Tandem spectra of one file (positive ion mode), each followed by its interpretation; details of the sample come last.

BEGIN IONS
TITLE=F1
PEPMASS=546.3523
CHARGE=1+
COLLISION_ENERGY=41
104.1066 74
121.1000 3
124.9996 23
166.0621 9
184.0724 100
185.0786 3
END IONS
[M+H]+ of LPC 20:3, C28H52NO7P (rule-based lipid annotation). Retention time: 547 s.
Annotated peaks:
104.1066 = C5H14NO+
124.9996 = C2H6O4P+
166.0621 = C5H13NO3P+
184.0724 = C5H15NO4P+

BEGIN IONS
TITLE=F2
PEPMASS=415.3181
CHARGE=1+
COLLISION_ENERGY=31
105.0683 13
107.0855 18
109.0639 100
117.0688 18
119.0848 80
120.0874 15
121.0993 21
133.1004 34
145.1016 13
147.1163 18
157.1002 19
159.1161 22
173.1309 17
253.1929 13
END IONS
Likely formula C27H42O3 ([M+H]+, ion C27H43O3+). Likely class: Steroids and steroid derivatives. Retention time: 492 s.
Annotated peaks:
105.0683 = C8H9+
107.0855 = C8H11+
109.0639 = C7H9O+
117.0688 = C9H9+
119.0848 = C9H11+
133.1004 = C10H13+
147.1163 = C11H15+
157.1002 = C12H13+
159.1161 = C12H15+
173.1309 = C13H17+
253.1929 = C19H25+ (C8H18O3 lost)

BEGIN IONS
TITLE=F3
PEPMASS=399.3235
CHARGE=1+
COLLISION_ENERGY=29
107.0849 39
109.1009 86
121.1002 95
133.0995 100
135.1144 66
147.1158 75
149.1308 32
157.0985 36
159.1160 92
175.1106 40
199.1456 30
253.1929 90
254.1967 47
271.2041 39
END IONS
Composition C27H43O2+; not identified further. Retention time: 498 s.
Annotated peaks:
107.0849 = C8H11+
109.1009 = C8H13+
121.1002 = C9H13+
133.0995 = C10H13+
147.1158 = C11H15+
149.1308 = C11H17+
159.1160 = C12H15+
175.1106 = C12H15O+
253.1929 = C19H25+ (C8H18O2 lost)
271.2041 = C19H27O+ (C8H16O lost)

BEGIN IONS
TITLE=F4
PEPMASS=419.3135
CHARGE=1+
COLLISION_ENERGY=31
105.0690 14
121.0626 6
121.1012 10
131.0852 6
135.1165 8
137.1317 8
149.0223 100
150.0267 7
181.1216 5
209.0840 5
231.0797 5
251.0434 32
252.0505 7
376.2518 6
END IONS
Composition C26H43O4+; not identified further. Likely class: Benzene and substituted derivatives. Retention time: 616 s.
Annotated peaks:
105.0690 = C8H9+
121.1012 = C9H13+
131.0852 = C10H11+
135.1165 = C10H15+
137.1317 = C10H17+
149.0223 = C8H5O3+
181.1216 = C11H17O2+

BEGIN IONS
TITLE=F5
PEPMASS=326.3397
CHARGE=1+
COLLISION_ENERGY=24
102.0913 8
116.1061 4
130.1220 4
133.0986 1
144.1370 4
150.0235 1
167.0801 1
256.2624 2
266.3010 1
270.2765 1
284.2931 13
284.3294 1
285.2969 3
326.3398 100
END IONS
Likely formula C21H43NO ([M+H]+, ion C21H44NO+). Likely class: Fatty Acyls. Retention time: 586 s.
Ranked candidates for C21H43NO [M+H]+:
0.29 N-propyloctadecanamide, CCCCCCCCCCCCCCCCCC(=O)NCCC
0.06 N-hexadecylpentanamide, CCCCCCCCCCCCCCCCNC(=O)CCCC
0.05 N-propan-2-yloctadecanamide, CCCCCCCCCCCCCCCCCC(=O)NC(C)C
0.60 not listed
Annotated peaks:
102.0913 = C5H12NO+
116.1061 = C6H14NO+
130.1220 = C7H16NO+ (C14H28 lost)
144.1370 = C8H18NO+ (C13H26 lost)
256.2624 = C16H34NO+ (C5H10 lost)
270.2765 = C17H36NO+ (C4H8 lost)
284.2931 = C18H38NO+ (C3H6 lost)
284.3294 = C19H42N+ (C2H2O lost)
326.3398 = C21H44NO+ (precursor)

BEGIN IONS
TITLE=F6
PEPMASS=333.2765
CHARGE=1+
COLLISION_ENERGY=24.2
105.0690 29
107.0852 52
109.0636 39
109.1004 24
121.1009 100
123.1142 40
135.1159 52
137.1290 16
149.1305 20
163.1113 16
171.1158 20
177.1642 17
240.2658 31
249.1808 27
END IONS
Composition C22H37O2+; not identified further. Retention time: 576 s.
Annotated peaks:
105.0690 = C8H9+
107.0852 = C8H11+
109.0636 = C7H9O+
109.1004 = C8H13+
121.1009 = C9H13+
135.1159 = C10H15+ (C12H22O2 lost)
163.1113 = C11H15O+ (C11H22O lost)
171.1158 = C13H15+ (C9H22O2 lost)

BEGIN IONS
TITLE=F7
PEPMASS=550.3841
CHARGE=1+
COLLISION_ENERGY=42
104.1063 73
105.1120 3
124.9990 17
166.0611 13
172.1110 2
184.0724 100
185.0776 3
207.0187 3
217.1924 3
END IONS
Lipid: LPC 20:1 (C28H56NO7P, [M+H]+). Retention time: 595 s.
Annotated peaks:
104.1063 = C5H14NO+
124.9990 = C2H6O4P+
166.0611 = C5H13NO3P+
184.0724 = C5H15NO4P+

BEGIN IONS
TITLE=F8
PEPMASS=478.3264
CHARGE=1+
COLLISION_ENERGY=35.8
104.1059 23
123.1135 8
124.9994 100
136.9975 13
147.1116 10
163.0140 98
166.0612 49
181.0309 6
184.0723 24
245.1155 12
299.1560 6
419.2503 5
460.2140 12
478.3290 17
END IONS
Composition C24H49NO6P+; not identified further. Likely class: Glycerophospholipids. Retention time: 557 s.
Annotated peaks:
104.1059 = C5H14NO+
124.9994 = C2H6O4P+
163.0140 = C5H8O4P+
166.0612 = C5H13NO3P+
184.0723 = C5H15NO4P+
245.1155 = C15H17O3+
478.3290 = C24H49NO6P+ (precursor)

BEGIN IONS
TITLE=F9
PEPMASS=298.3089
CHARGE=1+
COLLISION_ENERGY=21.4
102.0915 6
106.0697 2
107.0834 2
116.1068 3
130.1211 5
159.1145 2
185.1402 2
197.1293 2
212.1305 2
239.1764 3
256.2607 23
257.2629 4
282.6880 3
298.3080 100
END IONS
Composition C19H40NO+; not identified further. Retention time: 567 s.
Ranked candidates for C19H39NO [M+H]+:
0.30 Hexadecanoic acid propylamide, CCCCCCCCCCCCCCCC(=O)NCCC
0.70 not listed
Annotated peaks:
102.0915 = C5H12NO+ (C14H28 lost)
116.1068 = C6H14NO+ (C13H26 lost)
130.1211 = C7H16NO+ (C12H24 lost)
256.2607 = C16H34NO+ (C3H6 lost)
298.3080 = C19H40NO+ (precursor)

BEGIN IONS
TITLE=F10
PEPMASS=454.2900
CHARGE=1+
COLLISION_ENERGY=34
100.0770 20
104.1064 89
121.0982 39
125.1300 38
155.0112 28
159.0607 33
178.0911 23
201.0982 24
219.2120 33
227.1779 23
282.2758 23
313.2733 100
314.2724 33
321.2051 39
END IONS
[M+H]+ of LPE 16:0, C21H44NO7P (rule-based lipid annotation). Retention time: 526 s.
Annotated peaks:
227.1779 = C17H23+
313.2733 = C19H37O3+ (C2H8NO4P lost)
321.2051 = C19H29O4+ (C2H16NO3P lost)

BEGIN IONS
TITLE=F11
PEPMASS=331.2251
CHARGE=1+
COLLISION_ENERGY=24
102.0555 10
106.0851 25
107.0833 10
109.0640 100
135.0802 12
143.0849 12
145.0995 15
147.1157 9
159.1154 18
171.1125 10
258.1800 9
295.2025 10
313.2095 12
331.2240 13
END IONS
Composition C21H31O3+; not identified further. Likely class: Steroids and steroid derivatives. Retention time: 521 s.
Ranked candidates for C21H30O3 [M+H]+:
0.12 16alpha-hydroxyprogesterone, CC(=O)C1C(O)CC2C3CCC4=CC(=O)CCC4(C)C3CCC21C
0.10 hydroxyprogesterone, CC(=O)C1(O)CCC2C3CCC4=CC(=O)CCC4(C)C3CCC21C
0.07 CC(=O)C1CCC2(O)C3CCC4=CC(=O)CCC4(C)C3CCC12C
0.71 not listed
Annotated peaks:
109.0640 = C7H9O+
135.0802 = C9H11O+ (C12H20O2 lost)
143.0849 = C11H11+ (C10H20O3 lost)
145.0995 = C11H13+ (C10H18O3 lost)
147.1157 = C11H15+ (C10H16O3 lost)
159.1154 = C12H15+ (C9H16O3 lost)
295.2025 = C21H27O+ (2 H2O lost)
331.2240 = C21H31O3+ (precursor)

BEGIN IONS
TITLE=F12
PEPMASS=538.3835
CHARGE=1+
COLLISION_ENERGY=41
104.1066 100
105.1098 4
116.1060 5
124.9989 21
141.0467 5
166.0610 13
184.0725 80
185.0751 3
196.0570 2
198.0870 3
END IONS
lysophosphatidylcholine; LPC 19:0; C27H56NO7P; [M+H]+. The spectrum gives chain length, not branching or attachment site. Retention time: 587 s.
Annotated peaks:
104.1066 = C5H14NO+
116.1060 = C6H14NO+
124.9989 = C2H6O4P+
166.0610 = C5H13NO3P+
184.0725 = C5H15NO4P+

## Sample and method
Sample origin: Homo sapiens
MS platform: Agilent 6550 QTOF
Run details: method: RPLC positive mode; clinical group: unexplained infertility; material: follicular fluid; sample source: Follicular fluid; fertility status: UI
Title: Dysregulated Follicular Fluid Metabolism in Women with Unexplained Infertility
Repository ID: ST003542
